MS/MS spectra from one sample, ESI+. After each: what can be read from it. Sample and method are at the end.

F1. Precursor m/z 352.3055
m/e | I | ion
57.0715 | 14 | 
57.0773 | 14 | 
74.0978 | 11 | 
85.1032 | 20 | 
89.0599 | 73 | 
133.0851 | 46 | 
141.1560 | 15 | 
177.1138 | 25 | 
195.1223 | 101 | C8H19O5+
223.1268 | 14 | 
229.2159 | 35 | 
231.9190 | 16 | 
291.9575 | 18 | 
335.2803 | 1000 | C18H39O5+ (NH3 lost)
336.2686 | 11 | 
352.3101 | 203 | 
Ion C18H42NO5+, likely [M+NH4]+ of C18H38O5; structure open. Likely class: Organooxygen compounds. Retention time: 72 s.
Chance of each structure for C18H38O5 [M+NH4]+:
49% 2-[2-[2-(2-decoxyethoxy)ethoxy]ethoxy]ethanol, CCCCCCCCCCOCCOCCOCCOCCO
4% 2-[2-[2-[2-(8-methylnonoxy)ethoxy]ethoxy]ethoxy]ethanol, CC(C)CCCCCCCOCCOCCOCCOCCO
47% none of these

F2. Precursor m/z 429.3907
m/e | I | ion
67.0570 | 75 | 
88.1175 | 48 | 
109.1019 | 698 | C8H13+
127.1116 | 143 | C8H15O+
165.0928 | 25 | 
179.0003 | 22 | 
267.2660 | 78 | 
309.1765 | 37 | 
341.0169 | 27 | 
369.0986 | 36 | 
383.3282 | 79 | 
393.3727 | 522 | C26H49O2+ (2 H2O lost)
394.2370 | 37 | 
394.3911 | 29 | 
411.3848 | 1000 | C26H51O3+ (H2O lost)
412.2733 | 30 | 
412.3810 | 61 | 
429.3876 | 237 | 
Ion C26H53O4+, likely [M+H]+ of C26H52O4; structure open. Retention time: 278 s.

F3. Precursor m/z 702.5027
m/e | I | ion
184.0726 | 251 | C5H15NO4P+
223.0630 | 7 | 
266.9986 | 15 | 
281.0521 | 29 | 
297.0836 | 8 | 
341.0162 | 28 | 
355.0671 | 46 | 
371.1000 | 49 | 
429.0843 | 34 | 
445.1119 | 14 | 
445.1313 | 11 | 
643.2933 | 17 | 
644.2921 | 123 | 
667.1786 | 16 | 
700.2681 | 5 | 
702.5015 | 1000 | C38H73NO8P+ precursor
Level 3: PC 30:2 | C38H72NO8P | [M+H]+. Retention time: 290 s.

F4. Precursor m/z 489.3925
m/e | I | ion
131.0860 | 223 | C10H11+
177.0917 | 194 | C11H13O2+
191.1441 | 34 | 
205.1123 | 70 | 
317.1025 | 87 | 
331.2628 | 155 | C22H35O2+
429.3737 | 1000 | C29H49O2+ (C2H4O2 lost)
472.3529 | 79 | 
489.3930 | 872 | C31H53O4+ precursor
The ion is C31H53O4+. Retention time: 346 s.

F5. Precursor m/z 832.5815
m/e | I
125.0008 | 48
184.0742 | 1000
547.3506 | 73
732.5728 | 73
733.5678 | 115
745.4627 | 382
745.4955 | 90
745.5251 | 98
[M+H]+ of PC 40:7, C48H82NO8P (rule-based lipid annotation). Retention time: 357 s.

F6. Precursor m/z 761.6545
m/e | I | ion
124.9994 | 39 | 
184.0730 | 1000 | C5H15NO4P+
185.0757 | 491 | 
186.0770 | 371 | 
187.0799 | 50 | 
759.1453 | 65 | 
Lipid: SM 38:0;O2 (C43H89N2O6P, [M+H]+). Retention time: 372 s.

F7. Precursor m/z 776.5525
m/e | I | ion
184.0720 | 16 | 
292.2974 | 11 | 
305.2826 | 7 | 
361.2740 | 14 | 
387.2884 | 449 | C25H39O3+
389.3044 | 7 | 
390.2761 | 197 | C20H41NO4P+
416.2924 | 9 | 
464.3094 | 11 | 
510.2965 | 28 | C27H45NO6P+
635.5371 | 150 | 
718.5783 | 6 | 
758.5421 | 18 | 
774.0916 | 8 | 
776.5576 | 1000 | C45H79NO7P+ precursor
Ion C45H79NO7P+, likely [M+H]+ of C45H78NO7P; structure open. Likely class: Glycerophospholipids. Retention time: 410 s.

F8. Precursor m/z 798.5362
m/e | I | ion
124.9993 | 21 | 
149.0205 | 49 | C6H6NaO3+
184.0731 | 524 | 
185.0776 | 68 | 
186.0773 | 26 | 
219.1794 | 20 | 
279.1584 | 44 | C16H23O4+
391.2848 | 232 | C24H39O4+
655.5370 | 27 | 
656.5645 | 44 | 
657.5592 | 83 | 
657.5823 | 70 | C43H77O4+
755.4970 | 159 | C43H73NaO7P+ (C2H5N lost)
788.6113 | 21 | 
788.6412 | 21 | 
789.6161 | 21 | 
798.5460 | 1000 | C45H78NNaO7P+ precursor
The ion is C45H78NNaO7P+. Likely class: Glycerophospholipids. This ion alone may not settle the call. Retention time: 432 s.

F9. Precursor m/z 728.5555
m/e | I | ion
135.1163 | 12 | 
263.2361 | 33 | 
294.3150 | 80 | C20H40N+
306.2781 | 23 | 
307.2992 | 85 | C21H39O+
312.3253 | 12 | 
336.2049 | 16 | 
337.2728 | 1000 | C21H37O3+
339.2876 | 19 | 
392.2913 | 877 | C20H43NO4P+
448.3177 | 14 | 
460.2802 | 129 | C23H43NO6P+
466.3283 | 37 | 
569.5261 | 25 | 
587.5374 | 503 | C39H71O3+
710.5422 | 87 | 
726.2294 | 34 | 
728.5547 | 876 | C41H79NO7P+ precursor
The ion is C41H79NO7P+. Retention time: 436 s.

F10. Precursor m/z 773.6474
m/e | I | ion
184.0728 | 1000 | C5H15NO4P+
185.0763 | 154 | 
186.0754 | 37 | 
587.5366 | 37 | 
632.5539 | 66 | 
728.5544 | 256 | 
Fragments are those of a sphingomyelin. Mass fits SM 39:1;O2, C44H89N2O6P, as [M+H]+. Retention time: 436 s.

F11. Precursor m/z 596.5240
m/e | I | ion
57.0749 | 33 | 
249.1920 | 92 | 
277.1786 | 161 | C17H25O3+
297.2402 | 132 | 
299.2562 | 159 | C18H35O3+
311.2567 | 113 | C19H35O3+
325.2788 | 104 | 
337.2776 | 94 | 
463.4060 | 42 | 
519.4772 | 1000 | C34H63O3+ (C2H7NO2 lost)
529.4586 | 36 | 
533.4402 | 63 | 
547.4717 | 543 | C35H63O4+ (CH7NO lost)
561.4879 | 236 | C36H65O4+ (H2O + NH3 lost)
561.5170 | 87 | 
561.5410 | 36 | 
579.4977 | 571 | C36H67O5+ (NH3 lost)
596.5237 | 850 | C36H70NO5+ precursor
Ion C36H70NO5+, likely [M+NH4]+ of C36H66O5; structure open. Likely class: Glycerolipids. Retention time: 438 s.

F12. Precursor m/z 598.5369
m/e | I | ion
135.1155 | 12 | 
299.2604 | 159 | C21H33N+•
299.2874 | 17 | 
311.2512 | 18 | 
311.2648 | 20 | 
313.2738 | 295 | C19H37O3+
325.2598 | 34 | 
325.2731 | 93 | C20H37O3+
325.2919 | 12 | 
327.2950 | 48 | 
339.2838 | 132 | 
339.2991 | 42 | 
339.3282 | 49 | 
563.5013 | 1000 | C36H67O4+ (H2O + NH3 lost)
563.5642 | 31 | 
581.4971 | 39 | 
581.5191 | 56 | 
598.5370 | 358 | C36H72NO5+ precursor
Fragments are those of a diacylglycerol. Mass fits DG 16:0_17:1, C36H68O5, as [M+NH4]+. Retention time: 466 s.

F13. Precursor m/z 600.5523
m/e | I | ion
133.0885 | 19 | 
264.2610 | 35 | 
299.2563 | 111 | C18H35O3+
299.2737 | 31 | 
313.2720 | 340 | C19H37O3+
313.3081 | 13 | 
327.2898 | 430 | C20H39O3+
341.3087 | 169 | 
383.3004 | 32 | 
383.3200 | 34 | 
415.2715 | 44 | 
439.3791 | 95 | 
565.5149 | 1000 | 
565.9685 | 26 | 
583.5346 | 35 | 
600.5446 | 289 | 
Head-group and chain ions give diacylglycerol: DG 16:0_17:0, C36H70O5, [M+NH4]+. Retention time: 488 s.

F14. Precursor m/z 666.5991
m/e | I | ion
291.2676 | 15 | 
337.2733 | 52 | C21H37O3+
339.2897 | 64 | C21H39O3+
341.3050 | 294 | C21H41O3+
365.3038 | 271 | C23H41O3+
367.3195 | 64 | C23H43O3+
369.3359 | 71 | C23H45O3+
551.5043 | 10 | 
631.5613 | 1000 | 
649.5768 | 56 | C41H77O5+ (NH3 lost)
666.5989 | 557 | C41H80NO5+ precursor
DG 18:0_20:2, C41H76O5, [M+NH4]+; diacylglycerol by its class-specific fragments. Retention time: 515 s.

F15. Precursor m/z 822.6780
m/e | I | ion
185.1166 | 11 | C10H17O3+
505.4298 | 9 | 
521.3801 | 222 | C31H53O6+
523.3983 | 212 | C31H55O6+
525.4068 | 114 | 
549.4821 | 24 | 
603.5318 | 232 | C39H71O4+
605.5463 | 19 | C39H73O4+
745.6490 | 10 | 
762.4728 | 11 | 
766.4327 | 11 | 
773.6111 | 15 | 
773.6377 | 38 | 
787.6146 | 23 | 
804.7536 | 21 | 
805.6344 | 18 | 
805.6749 | 24 | C49H91NO7+•
822.6798 | 1000 | C49H92NO8+ precursor
Ion C49H92NO8+, likely [M+NH4]+ of C49H88O8; structure open. Likely class: Glycerolipids. Retention time: 526 s.

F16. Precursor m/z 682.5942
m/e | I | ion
265.2520 | 30 | C18H33O+
383.3148 | 344 | C23H43O4+
409.3286 | 519 | C25H45O4+
411.3397 | 29 | 
437.3645 | 53 | 
465.3861 | 16 | 
467.4079 | 32 | C29H55O4+
495.4373 | 23 | 
523.4614 | 14 | 
549.4938 | 14 | 
577.5180 | 474 | C37H69O4+
621.5101 | 38 | 
647.6511 | 18 | 
664.6559 | 102 | 
665.4492 | 72 | 
665.5483 | 16 | 
665.5957 | 22 | 
682.5956 | 1000 | C41H80NO6+ precursor
Ion C41H80NO6+, likely [M+NH4]+ of C41H76O6; structure open. Likely class: Glycerolipids. Retention time: 536 s.

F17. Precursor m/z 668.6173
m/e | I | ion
339.2898 | 224 | C21H39O3+
341.3086 | 45 | 
367.3284 | 26 | 
369.3329 | 238 | 
369.3752 | 80 | 
397.3694 | 18 | 
633.5784 | 1000 | C41H77O4+ (H2O + NH3 lost)
633.7218 | 38 | 
651.5936 | 16 | 
668.6128 | 347 | C41H82NO5+ precursor
DG 18:1_20:0, C41H78O5, [M+NH4]+; diacylglycerol by its class-specific fragments. Retention time: 537 s.

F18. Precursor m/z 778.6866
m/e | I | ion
221.0467 | 43 | 
473.3284 | 61 | 
479.4067 | 77 | C30H55O4+
481.4235 | 127 | C30H57O4+
491.4072 | 27 | C31H55O4+
493.4250 | 34 | C31H57O4+
505.4230 | 93 | C32H57O4+
507.4414 | 56 | C32H59O4+
519.4376 | 104 | C33H59O4+
521.4465 | 32 | 
533.4545 | 44 | C34H61O4+
561.4836 | 102 | 
563.4987 | 47 | 
575.5001 | 56 | C37H67O4+
577.5117 | 34 | 
743.6188 | 214 | 
761.6354 | 32 | 
778.6851 | 1000 | C48H92NO6+ precursor
Level 4: C48H92NO6+. Retention time: 586 s.

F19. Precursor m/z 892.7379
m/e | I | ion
451.3777 | 129 | C28H51O4+
467.3748 | 70 | 
477.3880 | 74 | 
547.4680 | 617 | 
575.4995 | 245 | C37H67O4+
577.5161 | 1000 | C37H69O4+
593.5016 | 148 | C36H67NO5+•
593.5247 | 72 | 
595.4646 | 109 | 
601.5103 | 417 | 
619.5270 | 568 | C39H71O5+
647.5032 | 109 | C43H67O4+
823.6763 | 75 | C53H91O6+ (C4H7N lost)
827.6504 | 90 | 
857.7358 | 317 | 
875.7103 | 192 | C57H95O6+ (NH3 lost)
875.7471 | 109 | 
875.7802 | 72 | 
Ion C57H98NO6+, likely [M+NH4]+ of C57H94O6; structure open. Retention time: 595 s.

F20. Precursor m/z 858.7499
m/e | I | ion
547.4735 | 16 | C35H63O4+
549.4839 | 15 | C35H65O4+
559.4694 | 102 | C36H63O4+
561.4860 | 194 | C36H65O4+
563.5034 | 117 | C36H67O4+
571.4755 | 14 | 
573.4862 | 76 | C37H65O4+
575.5035 | 44 | C37H67O4+
577.5215 | 14 | C37H69O4+
585.4854 | 71 | C38H65O4+
587.5046 | 39 | C38H67O4+
599.5026 | 135 | C39H67O4+
601.5158 | 119 | C39H69O4+
603.5312 | 18 | C39H71O4+
823.7107 | 14 | 
841.7147 | 106 | 
856.0322 | 11 | 
858.7523 | 1000 | C54H100NO6+ precursor
The ion is C54H100NO6+. Likely class: Glycerolipids. Retention time: 610 s.

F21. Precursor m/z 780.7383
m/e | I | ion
481.4601 | 298 | C31H61O3+
493.4247 | 31 | 
495.4420 | 144 | C31H59O4+
505.8798 | 23 | 
507.4741 | 1000 | C33H63O3+
509.4630 | 30 | 
509.4926 | 250 | C33H65O3+
521.4559 | 236 | 
523.4551 | 25 | 
523.4755 | 32 | 
535.5098 | 439 | C35H67O3+
537.5211 | 290 | C35H69O3+
551.5067 | 32 | 
563.5386 | 668 | C37H71O3+
745.6128 | 68 | 
745.6420 | 37 | 
763.7167 | 292 | C49H95O5+ (NH3 lost)
780.7397 | 960 | C49H98NO5+ precursor
Ion C49H98NO5+, likely [M+NH4]+ of C49H94O5; structure open. Likely class: Glycerolipids. Retention time: 632 s.

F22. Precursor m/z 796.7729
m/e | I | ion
71.0876 | 11 | 
509.4591 | 34 | 
509.4889 | 45 | 
523.4529 | 11 | 
523.5074 | 1000 | C34H67O3+
523.5633 | 17 | 
537.4792 | 140 | 
537.5211 | 495 | C35H69O3+
551.4865 | 12 | 
551.5017 | 18 | 
551.5396 | 290 | C36H71O3+
565.5549 | 36 | 
579.5528 | 12 | 
779.7250 | 34 | 
779.7464 | 107 | C50H99O5+ (NH3 lost)
796.7687 | 455 | C50H102NO5+ precursor
Ion C50H102NO5+, likely [M+NH4]+ of C50H98O5; structure open. Likely class: Glycerolipids. Retention time: 650 s.

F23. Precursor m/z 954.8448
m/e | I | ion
203.1826 | 6 | 
269.2259 | 8 | C20H29+
287.2359 | 10 | C20H31O+
313.2531 | 13 | C22H33O+
341.2984 | 11 | 
367.3178 | 6 | 
579.5259 | 8 | 
605.5477 | 19 | C39H73O4+
607.5633 | 78 | C39H75O4+
625.5191 | 20 | C41H69O4+
627.5292 | 20 | 
633.5737 | 120 | 
653.5466 | 170 | C43H73O4+
655.5571 | 32 | 
681.5798 | 16 | C45H77O4+
919.7949 | 6 | 
937.8109 | 99 | 
954.8447 | 1000 | C61H112NO6+ precursor
The ion is C61H112NO6+. Likely class: Glycerolipids. Retention time: 651 s.

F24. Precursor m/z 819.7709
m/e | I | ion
537.5244 | 365 | C35H69O3+
549.4892 | 12 | 
549.5223 | 10 | 
551.4971 | 49 | 
563.5402 | 1000 | C37H71O3+
565.5516 | 73 | C37H73O3+
577.5244 | 113 | 
591.5710 | 66 | C39H75O3+
819.7744 | 336 | C53H103O5+ precursor
Ion C53H103O5+, likely [M+H]+ of C53H102O5; structure open. Likely class: Glycerolipids. Retention time: 660 s.

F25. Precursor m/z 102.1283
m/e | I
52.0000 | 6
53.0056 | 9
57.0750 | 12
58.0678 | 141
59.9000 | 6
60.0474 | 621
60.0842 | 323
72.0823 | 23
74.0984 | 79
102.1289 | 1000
No annotation. Retention time: 675 s.

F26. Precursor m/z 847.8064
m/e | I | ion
71.0875 | 32 | 
265.2552 | 31 | 
547.4648 | 29 | 
550.4724 | 22 | 
563.5391 | 229 | C37H71O3+
563.5868 | 22 | 
565.5560 | 613 | C37H73O3+
574.4667 | 30 | 
577.4825 | 11 | 
577.5195 | 189 | C37H69O4+
579.5247 | 44 | 
589.6929 | 23 | 
591.5710 | 1000 | C39H75O3+
602.5118 | 23 | 
605.5423 | 69 | 
619.6100 | 31 | 
745.6348 | 43 | 
847.8127 | 402 | C55H107O5+ precursor
Ion C55H107O5+, likely [M+H]+ of C55H106O5; structure open. Likely class: Glycerolipids. Retention time: 676 s.

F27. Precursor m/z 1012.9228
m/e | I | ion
601.5131 | 84 | 
603.5309 | 42 | C39H71O4+
627.5354 | 12 | C41H71O4+
629.5427 | 28 | 
631.5682 | 8 | C41H75O4+
661.6138 | 6 | C43H81O4+
683.5851 | 6 | 
685.6147 | 11 | C45H81O4+
687.6338 | 11 | 
689.6370 | 19 | 
711.6270 | 55 | C47H83O4+
713.6396 | 118 | C47H85O4+
715.6551 | 106 | C47H87O4+
869.7848 | 6 | 
927.8275 | 13 | C59H109NO6+•
977.8870 | 11 | C65H117O5+ (H2O + NH3 lost)
995.8958 | 64 | C65H119O6+ (NH3 lost)
1012.9206 | 1000 | C65H122NO6+ precursor
triacylglycerol; TG 62:4; C65H118O6; [M+NH4]+. Retention time: 685 s.

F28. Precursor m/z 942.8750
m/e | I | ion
240.2665 | 9 | 
324.3622 | 10 | 
350.3805 | 13 | 
575.4988 | 291 | 
577.5185 | 87 | C37H69O4+
579.5316 | 11 | 
585.5424 | 9 | 
601.5142 | 279 | 
603.5317 | 185 | C39H71O4+
605.5455 | 14 | 
621.6158 | 35 | C41H81O3+
629.5384 | 17 | 
657.5781 | 126 | C43H77O4+
659.5958 | 209 | C43H79O4+
669.6094 | 14 | 
685.6086 | 308 | C45H81O4+
925.8536 | 38 | C61H113O5+ (NH3 lost)
942.8782 | 1000 | C61H116NO5+ precursor
Ion C61H116NO5+, likely [M+NH4]+ of C61H112O5; structure open. Likely class: Glycerolipids. Retention time: 690 s.

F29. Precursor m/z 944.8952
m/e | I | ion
561.5226 | 11 | 
563.5381 | 17 | C37H71O3+
575.5001 | 78 | C37H67O4+
577.5173 | 43 | C37H69O4+
589.5548 | 9 | C39H73O3+
591.5703 | 19 | C39H75O3+
601.5080 | 20 | 
603.5263 | 15 | 
643.5996 | 20 | 
645.6154 | 325 | C43H81O3+
647.6289 | 410 | 
657.5756 | 11 | 
659.5967 | 14 | 
671.6290 | 687 | C45H83O3+
673.6443 | 58 | 
699.6585 | 11 | 
927.8679 | 169 | 
944.8907 | 1000 | C61H118NO5+ precursor
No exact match. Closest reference: TG O-58:2 ([M+NH4]+ 946.9161), shifted by -2.0157 (-H2). (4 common, 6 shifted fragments) Likely C61H114O5, observed as [M+NH4]+. Treat the relationship as a lead only. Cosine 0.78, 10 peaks. Retention time: 694 s.

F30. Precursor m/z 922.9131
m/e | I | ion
537.5220 | 105 | C35H69O3+
551.4991 | 39 | 
565.5551 | 73 | C37H73O3+
579.5306 | 23 | 
593.5888 | 13 | 
621.6144 | 98 | C41H81O3+
635.5953 | 35 | 
649.6451 | 1000 | C43H85O3+
663.6266 | 45 | 
677.6807 | 23 | 
905.8857 | 107 | C59H117O5+ (NH3 lost)
922.9127 | 420 | C59H120NO5+ precursor
Ion formula probably C59H120NO5+. Retention time: 729 s.

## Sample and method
Organism: Homo sapiens
Sample: material: plasma
Study: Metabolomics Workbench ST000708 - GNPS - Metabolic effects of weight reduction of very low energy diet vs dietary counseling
